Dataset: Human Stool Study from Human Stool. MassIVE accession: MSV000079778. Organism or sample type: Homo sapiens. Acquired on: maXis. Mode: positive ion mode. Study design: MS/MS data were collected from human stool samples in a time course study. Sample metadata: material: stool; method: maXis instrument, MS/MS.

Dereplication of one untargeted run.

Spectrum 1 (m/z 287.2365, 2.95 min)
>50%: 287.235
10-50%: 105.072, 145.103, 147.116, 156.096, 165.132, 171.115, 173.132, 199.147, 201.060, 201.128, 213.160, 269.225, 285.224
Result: The ion is C20H31O+.
Peak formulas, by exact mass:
m/z 287.235 C20H31O+ precursor
m/z 269.225 C20H29+ (H2O lost)
m/z 201.128 C14H17O+ (C6H14 lost)
m/z 199.147 C15H19+ (C5H12O lost)
m/z 173.132 C13H17+ (C7H14O lost)
m/z 171.115 C13H15+ (C7H16O lost)
m/z 147.116 C11H15+ (C9H16O lost)
m/z 145.103 C11H13+ (C9H18O lost)

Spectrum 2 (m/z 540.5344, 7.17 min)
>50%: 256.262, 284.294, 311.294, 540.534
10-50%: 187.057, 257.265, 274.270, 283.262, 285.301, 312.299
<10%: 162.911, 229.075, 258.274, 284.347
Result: The ion is C34H70NO3+.
Peak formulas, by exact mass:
m/z 540.534 C34H70NO3+ precursor
m/z 311.294 C20H39O2+
m/z 284.294 C18H38NO+
m/z 283.262 C18H35O2+
m/z 256.262 C16H34NO+

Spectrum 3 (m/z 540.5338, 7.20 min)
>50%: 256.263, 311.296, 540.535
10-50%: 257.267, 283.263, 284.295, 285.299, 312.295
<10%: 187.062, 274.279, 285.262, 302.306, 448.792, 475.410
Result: The ion is C34H70NO3+.
Peak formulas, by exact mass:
m/z 540.535 C34H70NO3+ precursor
m/z 311.296 C20H39O2+
m/z 302.306 C18H40NO2+
m/z 284.295 C18H38NO+
m/z 283.263 C18H35O2+
m/z 256.263 C16H34NO+

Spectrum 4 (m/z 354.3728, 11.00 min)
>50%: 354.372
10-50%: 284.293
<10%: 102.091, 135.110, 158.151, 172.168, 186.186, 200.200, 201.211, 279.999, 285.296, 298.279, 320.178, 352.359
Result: C23H48NO+; most likely C23H47NO as [M+H]+. No structure assigned.
Chance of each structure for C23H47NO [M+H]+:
amylamine-C18:0, CCCCCCCCCCCCCCCCCC(=O)NCCCCC: 0.08
N-(3-methylbutyl)octadecanamide, CCCCCCCCCCCCCCCCCC(=O)NCCC(C)C: 0.08
N-undecyldodecanamide, CCCCCCCCCCCNC(=O)CCCCCCCCCCC: 0.04
not listed: 0.80
Peak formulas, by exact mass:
m/z 354.372 C23H48NO+ precursor
m/z 284.293 C18H38NO+ (C5H10 lost)
m/z 200.200 C12H26NO+ (C11H22 lost)
m/z 186.186 C11H24NO+ (C12H24 lost)
m/z 172.168 C10H22NO+ (C13H26 lost)
m/z 102.091 C5H12NO+
